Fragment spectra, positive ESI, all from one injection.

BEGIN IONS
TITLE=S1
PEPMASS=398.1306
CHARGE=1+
266.0886 999 C10H12N5O4+
220.0831 167 C9H10N5O2+
248.0784 143 C12H12N2O4+•
70.0649 106 C4H8N+
84.0807 84 C5H10N+
266.1177 67
174.0773 42 C8H8N5+
168.1631 40
END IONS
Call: Likely formula C15H19N5O8 ([M+H]+, ion C15H20N5O8+). Likely class: Purine nucleosides. Eluted at 129 s.
Possible structures for C15H19N5O8 [M+H]+ (probability): O=C(O)CCC(Nc1ncnc2c1ncn2C1OC(CO)C(O)C1O)C(=O)O (in silico): 16%; CC(C(=O)O)C(Nc1ncnc2c1ncn2C1OC(CO)C(O)C1O)C(=O)O: 7%; not listed: 77%

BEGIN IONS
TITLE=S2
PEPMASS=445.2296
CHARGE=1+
215.1389 999 C10H19N2O3+
70.0647 529 C4H8N+
203.1020 110 C8H15N2O4+
140.0702 66 C7H10NO2+
215.1151 48
185.0922 42 C8H13N2O3+
84.0803 40
72.0803 32
84.0439 27
169.1335 25
END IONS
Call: Likely formula C19H32N4O8 ([M+H]+, ion C19H33N4O8+). Likely class: Polypeptides. Eluted at 130 s.
Possible structures for C19H32N4O8 [M+H]+ (probability): CC(C)C(NC(=O)C1CCCN1C(=O)C(CCC(=O)O)NC(=O)C(N)C(C)O)C(=O)O (in silico): 16%; not listed: 84%

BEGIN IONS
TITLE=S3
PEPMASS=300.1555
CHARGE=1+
129.1021 999 C6H13N2O+
84.0806 522 C5H10N+
130.0498 464 C5H8NO3+
195.1127 167 C10H15N2O2+
84.0443 162 C4H6NO+
END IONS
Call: Ion formula C13H22N3O5+; adduct and structure open. Eluted at 130 s.
Possible structures (probability): CC(=O)NC(CCC(=O)NC1CCCCNC1=O)C(=O)O as [M+H]+ (in silico): 19%; CC(=O)NC(CCC(=O)O)C(=O)NC(CCCCN)C(=O)O as [M+H-H2O]+: 10%; not listed: 71%

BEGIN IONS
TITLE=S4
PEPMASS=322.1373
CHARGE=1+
151.0841 999 C6H12N2NaO+
322.1383 395 precursor
234.1218 252
144.0656 104 C6H10NO3+
194.0420 92 C7H9NNaO4+
145.0687 83
70.0649 80 C4H8N+
235.1047 62 C10H16N2NaO3+
98.0594 54 C5H8NO+
84.0802 53 C5H10N+
END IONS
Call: Likely formula C13H21N3O5 ([M+Na]+, ion C13H21N3NaO5+). Likely class: Carboxylic acids and derivatives. Eluted at 130 s.

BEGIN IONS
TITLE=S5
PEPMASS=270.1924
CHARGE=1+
211.1442 999 C11H19N2O2+
183.1491 674 C10H19N2O+
98.0598 351 C5H8NO+
270.1927 306 precursor
70.0649 231 C4H8N+
86.0963 140 C5H12N+
60.0555 136
84.0807 104 C5H10N+
141.1024 101 C7H13N2O+
110.0598 78 C6H8NO+
END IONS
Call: Likely formula C12H23N5O2 ([M+H]+, ion C12H24N5O2+). Eluted at 132 s.
Possible structures for C12H23N5O2 [M+H]+ (probability): cyclo(L-Leu-Arg), CC(C)CC1NC(=O)C(CCCNC(=N)N)NC1=O: 44%; CCC(C)C1NC(=O)C(CCCNC(=N)N)NC1=O (in silico): 7%; not listed: 49%

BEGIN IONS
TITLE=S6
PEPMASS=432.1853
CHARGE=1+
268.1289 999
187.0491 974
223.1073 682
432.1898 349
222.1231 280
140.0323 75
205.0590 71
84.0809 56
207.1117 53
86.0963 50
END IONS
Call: Not annotated. Eluted at 134 s.

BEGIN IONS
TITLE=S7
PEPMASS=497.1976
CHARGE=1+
138.0550 999 C7H8NO2+
204.0870 509 C8H14NO5+ HexNAc oxonium
186.0764 341 C8H12NO4+
126.0549 331 C6H8NO2+
168.0657 196 C8H10NO3+
144.0657 145 C6H10NO3+
84.0443 108 C4H6NO+
276.1084 67
84.0803 43
98.0602 38 C5H8NO+
END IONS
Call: [M+H]+ of (NAG)(NAM)-None (C19H32N2O13); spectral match. CC(=O)NC1C(OC2C(CO)OC(O)C(NC(C)=O)C2OC(C)C(=O)O)OC(CO)C(O)C1O. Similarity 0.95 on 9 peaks. Eluted at 134 s.

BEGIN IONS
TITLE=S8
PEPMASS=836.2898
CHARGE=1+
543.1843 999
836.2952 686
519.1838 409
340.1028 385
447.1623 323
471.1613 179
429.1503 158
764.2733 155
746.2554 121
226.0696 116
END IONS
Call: No confident match or formula. Eluted at 134 s.

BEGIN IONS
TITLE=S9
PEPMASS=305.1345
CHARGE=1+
58.0648 999 C3H8N+
148.0966 692 C6H14NO3+
102.0910 616 C5H12NO+
200.0552 382 C8H10NO5+
88.0389 345 C3H6NO2+
102.0546 269 C4H8NO2+
70.0284 248 C3H4NO+
154.0496 183 C7H8NO3+
156.0652 111 C7H10NO3+
171.0764 106 C7H11N2O3+
END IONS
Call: Likely formula C12H20N2O7 ([M+H]+, ion C12H21N2O7+). Eluted at 134 s.

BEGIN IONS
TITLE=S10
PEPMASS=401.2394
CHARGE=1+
126.0910 999 C7H12NO+
84.0805 538 C5H10N+
189.1232 458 C8H17N2O3+
213.1234 157 C10H17N2O3+
129.1020 77 C6H13N2O+
171.1127 23
185.1285 20
END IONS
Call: Likely formula C18H32N4O6 ([M+H]+, ion C18H33N4O6+). Likely class: Carboxylic acids and derivatives. Eluted at 135 s.
Possible structures for C18H32N4O6 [M+H]+ (probability): CC(=O)NCCCCC(NC(=O)C(CCCCNC(C)=O)NC(C)=O)C(=O)O: 43%; not listed: 57%

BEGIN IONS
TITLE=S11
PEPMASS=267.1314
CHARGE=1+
179.1154 999 C8H16N2NaO+
267.1315 476 precursor
180.0996 253 C8H15NNaO2+
123.0790 140
124.0867 122
84.0805 70 C5H10N+
225.1205 48 C9H18N2NaO3+
122.0712 48
151.0973 43
165.1003 41 C7H14N2NaO+
END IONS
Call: Likely formula C11H20N2O4 ([M+Na]+, ion C11H20N2NaO4+). Eluted at 135 s.
Possible structures for C11H20N2O4 [M+Na]+ (probability): CC(=O)NCCCCCC(NC(C)=O)C(=O)O (in silico): 8%; CC(=O)NC(CCCCN(C)C(C)=O)C(=O)O (in silico): 7%; not listed: 85%

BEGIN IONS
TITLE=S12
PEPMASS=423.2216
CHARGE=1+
253.1156 999 C10H18N2NaO4+
423.2210 716 precursor
335.2050 508 C15H28N4NaO3+
211.1051 336 C8H16N2NaO3+
166.0838 265 C7H13NNaO2+
235.1050 200 C10H16N2NaO3+
165.0999 170 C7H14N2NaO+
336.1891 91 C15H27N3NaO4+
207.1105 48 C9H16N2NaO2+
317.1933 30
END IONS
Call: Likely formula C18H32N4O6 ([M+Na]+, ion C18H32N4NaO6+). Eluted at 136 s.
Possible structures for C18H32N4O6 [M+Na]+ (probability): CC(=O)NCCCCC(NC(=O)C(CCCCNC(C)=O)NC(C)=O)C(=O)O: 45%; not listed: 55%

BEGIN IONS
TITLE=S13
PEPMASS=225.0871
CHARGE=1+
225.0870 999 precursor
181.0972 471 C9H13N2O2+
179.0815 461 C9H11N2O2+
123.0914 448 C7H11N2+
84.0440 197 C4H6NO+
125.1070 196 C7H13N2+
86.0597 168 C4H8NO+
197.0918 166 C9H13N2O3+
166.0737 133 C8H10N2O2+•
68.0492 91 C4H6N+
END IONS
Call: Ion formula C10H13N2O4+; adduct and structure open. Eluted at 136 s.

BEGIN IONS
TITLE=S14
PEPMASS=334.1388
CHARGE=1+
237.0848 999 C9H14N2NaO4+
334.1375 399 precursor
140.0317 357 C4H7NNaO3+
70.0650 125 C4H8N+
84.0806 121 C5H10N+
120.0801 59 C8H10N+
86.0963 56 C5H12N+
188.1467 54
138.0533 53
82.0606 51
END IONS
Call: Likely formula C14H21N3O5 ([M+Na]+, ion C14H21N3NaO5+). Eluted at 137 s.
Possible structures for C14H21N3O5 [M+Na]+ (probability): CC(=O)NCC(=O)N1CCCC1C(=O)N1CCCC1C(=O)O (in silico): 15%; CC(NC=O)C(=O)N1CCCC1C(=O)N1CCCC1C(=O)O (in silico): 4%; not listed: 81%

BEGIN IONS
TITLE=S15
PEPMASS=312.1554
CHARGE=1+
70.0653 999 C4H8N+
144.1220 212
143.1187 183
213.1247 140 C13H15N3+•
116.0710 94 C5H10NO2+
84.0447 30
84.0811 29
END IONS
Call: Likely formula C14H21N3O5 ([M+H]+, ion C14H22N3O5+). Likely class: Polypeptides. Eluted at 137 s.
Possible structures for C14H21N3O5 [M+H]+ (probability): CC(=O)NCC(=O)N1CCCC1C(=O)N1CCCC1C(=O)O (in silico): 20%; not listed: 80%

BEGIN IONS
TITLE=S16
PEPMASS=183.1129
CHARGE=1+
109.0757 999 C6H9N2+
147.0916 477 C9H11N2+
165.1022 471 C9H13N2O+
121.0758 299 C7H9N2+
132.0680 193 C8H8N2+•
108.0679 175 C6H8N2+•
113.9635 141
145.0760 114
57.0333 108 C3H5O+
122.0837 103 C7H10N2+•
END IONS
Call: Likely formula C9H14N2O2 ([M+H]+, ion C9H15N2O2+). Eluted at 137 s.

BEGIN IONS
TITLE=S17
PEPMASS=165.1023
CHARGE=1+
165.1020 999 precursor
109.0757 749 C6H9N2+
121.0758 601 C7H9N2+
108.0679 474 C6H8N2+•
147.0916 384 C9H11N2+
57.0333 322 C3H5O+
137.1072 177 C8H13N2+
80.0492 176 C5H6N+
95.0491 158 C6H7O+
132.0685 149 C8H8N2+•
END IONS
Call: Ion formula C9H13N2O+; adduct and structure open. Eluted at 137 s.

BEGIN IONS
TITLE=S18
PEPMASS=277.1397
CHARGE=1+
144.0654 999 C6H10NO3+
58.0649 691 C3H8N+
98.0597 594 C5H8NO+
162.1124 586 C7H16NO3+
171.0764 584 C7H11N2O3+
102.0547 558 C4H8NO2+
70.0285 446 C3H4NO+
116.1067 345 C6H14NO+
74.0233 320 C2H4NO2+
56.0493 275 C3H6N+
END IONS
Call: Likely formula C11H20N2O6 ([M+H]+, ion C11H21N2O6+). Likely class: Peptidomimetics. Eluted at 138 s.

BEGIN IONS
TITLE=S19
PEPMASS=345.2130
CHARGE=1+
86.0962 999 C5H12N+
203.1388 162 C9H19N2O3+
157.1334 137 C8H17N2O+
115.0863 126 C5H11N2O+
84.0806 84 C5H10N+
136.0756 83 C8H10NO+
70.0648 57 C4H8N+
143.0815 54 C6H11N2O2+
106.8934 31
203.1199 31
END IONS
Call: Likely formula C15H28N4O5 ([M+H]+, ion C15H29N4O5+). Likely class: Polypeptides. Eluted at 139 s.
Possible structures for C15H28N4O5 [M+H]+ (probability): CC(C)CC(NC(=O)C(C)NC(=O)C(C)N)C(=O)NC(C)C(=O)O (in silico): 13%; CCC(C)C(NC(=O)C(C)NC(=O)C(C)N)C(=O)NC(C)C(=O)O (in silico): 7%; not listed: 80%

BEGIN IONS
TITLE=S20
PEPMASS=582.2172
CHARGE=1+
167.0814 999 C8H11N2O2+
484.2415 666
195.0760 520 C9H11N2O3+
344.1815 280
324.1196 183
367.1619 144
210.1237 143 C10H16N3O2+
227.1031 142
199.1074 135 C9H15N2O3+
441.1984 113
END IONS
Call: Likely formula C21H36N5O12P ([M+H]+, ion C21H37N5O12P+). Eluted at 140 s.

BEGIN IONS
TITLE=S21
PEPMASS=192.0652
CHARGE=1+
148.0754 999 C9H10NO+
192.0653 661 precursor
146.0598 565 C9H8NO+
147.0676 519 C9H9NO+•
118.0648 398 C8H8N+
120.0804 287 C8H10N+
130.0648 274 C9H8N+
133.0519 129 C8H7NO+•
117.0570 95
80.0491 76 C5H6N+
END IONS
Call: Likely formula C10H9NO3 ([M+H]+, ion C10H10NO3+). Eluted at 140 s.

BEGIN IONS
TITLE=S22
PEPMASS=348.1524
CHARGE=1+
251.1001 999 C10H16N2NaO4+
154.0471 437 C5H9NNaO3+
348.1531 388 precursor
138.0534 317
139.0581 175
70.0647 114 C4H8N+
86.0959 97 C5H12N+
136.0613 92
126.0546 80 C6H8NO2+
235.1057 75 C10H16N2NaO3+
END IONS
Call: Likely formula C15H23N3O5 ([M+Na]+, ion C15H23N3NaO5+). Eluted at 141 s.
Possible structures for C15H23N3O5 [M+Na]+ (probability): O=C(O)C1CCCN1C(=O)C1CCCN1C(=O)C1CC(O)CN1: 17%; CC(=O)NC(C)C(=O)N1CCCC1C(=O)N1CCCC1C(=O)O (in silico): 5%; not listed: 78%

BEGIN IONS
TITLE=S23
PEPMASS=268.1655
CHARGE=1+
209.1284 999 C11H17N2O2+
125.0707 452 C6H9N2O+
84.0806 397 C5H10N+
70.0649 303 C4H8N+
226.1550 253 C11H20N3O2+
126.0911 110 C7H12NO+
268.1656 95 precursor
181.1335 82 C10H17N2O+
112.0755 36
154.0736 32
END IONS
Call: Likely formula C13H21N3O3 ([M+H]+, ion C13H22N3O3+). Likely class: Carboxylic acids and derivatives. Eluted at 142 s.
Possible structures for C13H21N3O3 [M+H]+ (probability): CC(=O)NCCCCC1NC(=O)C2CCCN2C1=O (in silico): 21%; not listed: 79%

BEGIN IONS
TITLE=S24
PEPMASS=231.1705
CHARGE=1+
72.0809 999 C4H10N+
86.0966 842 C5H12N+
55.0544 151 C4H7+
84.0810 25 C5H10N+
132.1026 22 C6H14NO2+
END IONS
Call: ValylIsoleucine, C11H22N2O3, [M+H]+, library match (level 2). SMILES C(C)(C)C(N)C(=O)NC(C(=O)O)C(C)CC Isomers are not excluded. Eluted at 142 s.

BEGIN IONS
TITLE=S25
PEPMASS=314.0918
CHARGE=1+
152.0564 999 C5H6N5O+
61.0104 702 C2H5S+
75.0260 408 C3H7S+
97.0281 404 C5H5O2+
145.0317 205 C6H9O2S+
70.0649 165 C4H8N+
86.0962 144 C5H12N+
84.0804 101 C5H10N+
163.0418 88 C6H11O3S+
69.0331 80 C4H5O+
END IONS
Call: Likely formula C11H15N5O4S ([M+H]+, ion C11H16N5O4S+). Likely class: 5'-deoxyribonucleosides. Eluted at 145 s.
Possible structures for C11H15N5O4S [M+H]+ (probability): CSCC1OC(n2cnc3c(=O)[nH]c(N)nc32)C(O)C1O: 51%; CSCC1OC(n2c(=O)[nH]c3c(N)ncnc32)C(O)C1O: 4%; not listed: 45%

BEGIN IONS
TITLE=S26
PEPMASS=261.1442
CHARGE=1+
86.0962 999 C5H12N+
84.0442 487 C4H6NO+
132.1018 178 C6H14NO2+
130.0497 104 C5H8NO3+
69.0696 99
120.0807 64
198.1125 52 C10H16NO3+
161.0389 34
170.1177 29 C9H16NO2+
70.0649 28
END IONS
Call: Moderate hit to gamma-Glutamylleucine, CC(C)CC(NC(=O)CCC(N)C(=O)O)C(=O)O; C11H20N2O5 as [M+H]+. The formula is firmer than the structure. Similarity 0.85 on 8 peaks. Eluted at 148 s.

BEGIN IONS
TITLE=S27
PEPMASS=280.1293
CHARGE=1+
135.0916 999 C8H11N2+
110.0836 167
220.0605 107 C11H10NO4+
151.0866 89 C8H11N2O+
84.0806 82 C5H10N+
262.1208 78
133.0758 75 C8H9N2+
120.0805 70 C8H10N+
84.0444 66 C4H6NO+
118.1197 57
END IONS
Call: Ion C13H18N3O4+; neutral C13H17N3O4, RDBE 7; structure open. Eluted at 149 s.

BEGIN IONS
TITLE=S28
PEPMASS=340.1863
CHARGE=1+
211.1441 999 C11H19N2O2+
130.0494 292 C5H8NO3+
340.1858 116 precursor
323.1596 106 C16H23N2O5+
97.0758 87 C5H9N2+
84.0443 66 C4H6NO+
84.0804 62 C5H10N+
70.0647 55 C4H8N+
86.0959 38
END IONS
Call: Ion formula C16H26N3O5+; adduct and structure open. Likely class: Carboxylic acids and derivatives. Eluted at 149 s.

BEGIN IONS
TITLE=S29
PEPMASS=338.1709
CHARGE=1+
191.1176 999 C11H15N2O+
209.1283 381 C11H17N2O2+
120.0804 290 C8H10N+
173.1073 230 C11H13N2+
136.0614 138
135.0915 111 C8H11N2+
176.1069 105 C11H14NO+
338.1708 97 precursor
221.1284 58 C12H17N2O2+
84.0805 54 C5H10N+
END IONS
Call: Ion formula C16H24N3O5+; adduct and structure open. Likely class: Carboxylic acids and derivatives. Eluted at 150 s.

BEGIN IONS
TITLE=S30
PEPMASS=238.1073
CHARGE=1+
114.0547 999 C5H8NO2+
84.0440 842 C4H6NO+
68.0491 345 C4H6N+
142.0497 345 C6H8NO3+
164.0705 126 C9H10NO2+
81.0331 118 C5H5O+
96.0441 117 C5H6NO+
107.0488 97 C7H7O+
132.0806 72 C9H10N+
97.0281 35
END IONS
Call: Likely formula C12H15NO4 ([M+H]+, ion C12H16NO4+). Eluted at 151 s.

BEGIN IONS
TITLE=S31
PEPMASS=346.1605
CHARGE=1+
72.0809 999 C4H10N+
184.0980 334
118.0868 308 C5H12NO2+
84.0446 205 C4H6NO+
201.1243 185
156.1027 182
102.0553 131 C4H8NO2+
229.1199 123 C13H15N3O+•
130.0506 121 C5H8NO3+
247.1312 111 C13H17N3O2+•
END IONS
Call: Likely formula C14H23N3O7 ([M+H]+, ion C14H24N3O7+). Eluted at 154 s.
Possible structures for C14H23N3O7 [M+H]+ (probability): CC(=O)NCC(=O)NC(CCC(=O)NC(C(=O)O)C(C)C)C(=O)O (in silico): 11%; not listed: 89%

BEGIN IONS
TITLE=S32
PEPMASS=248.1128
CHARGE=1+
72.0805 999 C4H10N+
85.0281 478 C4H5O2+
184.0605 359 C8H10NO4+
58.0649 312 C3H8N+
138.0548 271 C7H8NO2+
158.0809 248 C7H12NO3+
110.0599 205 C6H8NO+
99.0676 161
56.0493 150 C3H6N+
118.0863 143 C5H12NO2+
END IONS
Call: Ion formula C10H18NO6+; adduct and structure open. Likely class: Carboxylic acids and derivatives. Eluted at 154 s.

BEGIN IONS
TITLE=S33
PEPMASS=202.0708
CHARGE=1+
110.0598 999 C6H8NO+
138.0548 918 C7H8NO2+
184.0603 433 C8H10NO4+
56.0492 337 C3H6N+
55.0177 225 C3H3O+
126.0548 196 C6H8NO2+
100.0390 129 C4H6NO2+
101.0231 112 C4H5O3+
72.0804 103 C4H10N+
80.0491 101 C5H6N+
END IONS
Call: Ion formula C8H12NO5+; adduct and structure open. Likely class: Carboxylic acids and derivatives. Eluted at 154 s.

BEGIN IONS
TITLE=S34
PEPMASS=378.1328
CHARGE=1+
150.0583 999 C5H12NO2S+
133.0318 617 C5H9O2S+
104.0528 411 C4H10NS+
168.0655 402 C8H10NO3+
216.0688 368 C9H14NO3S+
100.0393 304 C4H6NO2+
130.0498 287 C5H8NO3+
84.0443 280 C4H6NO+
102.0549 239 C4H8NO2+
122.0600 231 C7H8NO+
END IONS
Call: Likely formula C14H23N3O7S ([M+H]+, ion C14H24N3O7S+). Eluted at 157 s.
Possible structures for C14H23N3O7S [M+H]+ (probability): CSCCC(NC(=O)CCC(NC(=O)CNC(C)=O)C(=O)O)C(=O)O (in silico): 19%; not listed: 81%

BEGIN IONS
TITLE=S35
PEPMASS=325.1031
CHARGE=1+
233.0921 999 C12H13N2O3+
261.0869 745 C13H13N2O4+
139.0977 198
195.0762 187 C9H11N2O3+
307.0924 104 C14H15N2O6+
122.0711 67
187.0865 67 C11H11N2O+
215.0813 65 C12H11N2O2+
279.0972 60 C13H15N2O5+
209.1032 51
END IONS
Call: Likely formula C14H16N2O7 ([M+H]+, ion C14H17N2O7+). Likely class: Carboxylic acids and derivatives. Eluted at 157 s.

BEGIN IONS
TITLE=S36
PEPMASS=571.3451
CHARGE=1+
213.1232 999 C10H17N2O3+
126.0911 958 C7H12NO+
84.0805 934 C5H10N+
359.2282 674 C16H31N4O5+
189.1231 612 C8H17N2O3+
129.1020 306 C6H13N2O+
383.2285 252 C18H31N4O5+
171.1129 170 C8H15N2O2+
185.1283 80 C9H17N2O2+
341.2171 66
END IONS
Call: Likely formula C26H46N6O8 ([M+H]+, ion C26H47N6O8+). Eluted at 157 s.
Possible structures for C26H46N6O8 [M+H]+ (probability): CC(=O)NCCCCC(NC(=O)C(CCCCNC(C)=O)NC(=O)C(CCCCNC(C)=O)NC(C)=O)C(=O)O: 49%; 2,6-bis(2,6-diacetamidohexanoylamino)hexanoic acid, CC(=O)NCCCCC(NC(C)=O)C(=O)NCCCCC(NC(=O)C(CCCCNC(C)=O)NC(C)=O)C(=O)O: 6%; not listed: 45%

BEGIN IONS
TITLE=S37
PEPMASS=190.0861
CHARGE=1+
130.0650 999 C9H8N+
144.0807 812 C10H10N+
118.0650 450 C8H8N+
73.0281 86
117.0697 82 C9H9+
172.0758 67 C11H10NO+
132.0807 61 C9H10N+
143.0729 56
162.0550 53
131.0728 33
END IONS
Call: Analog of Indolelactic acid (O=C(O)C(O)Cc1c[nH]c2ccccc12); mass difference -15.9949, -O. Likely C11H11NO2, observed as [M+H]+. Reads as one oxygen fewer (a deoxy form). Treat the relationship as a lead only. Eluted at 158 s.

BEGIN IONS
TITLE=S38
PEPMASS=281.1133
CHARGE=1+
120.0806 999 C8H10N+
70.0285 250 C3H4NO+
166.0862 112 C9H12NO2+
74.0233 75
131.0490 35 C9H7O+
103.0541 34 C8H7+
88.0391 33 C3H6NO2+
235.1085 32
147.0918 26
136.0754 26
END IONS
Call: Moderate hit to Asp-Phe, NC(CC(=O)O)C(=O)NC(Cc1ccccc1)C(=O)O; C13H16N2O5 as [M+H]+. The formula is firmer than the structure. Class: Organic acids and derivatives > Carboxylic acids and derivatives. Eluted at 159 s.

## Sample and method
Organism or sample type: Amycolatopsis japonicum
Mass spectrometer: Orbitrap ID-X
Preparation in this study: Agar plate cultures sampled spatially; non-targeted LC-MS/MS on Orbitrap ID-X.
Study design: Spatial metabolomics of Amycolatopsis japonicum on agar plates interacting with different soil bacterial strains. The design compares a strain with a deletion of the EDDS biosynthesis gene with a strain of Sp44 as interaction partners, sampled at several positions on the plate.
Genotype: EDDS gene deletion mutant
Setting: agar plate
Title: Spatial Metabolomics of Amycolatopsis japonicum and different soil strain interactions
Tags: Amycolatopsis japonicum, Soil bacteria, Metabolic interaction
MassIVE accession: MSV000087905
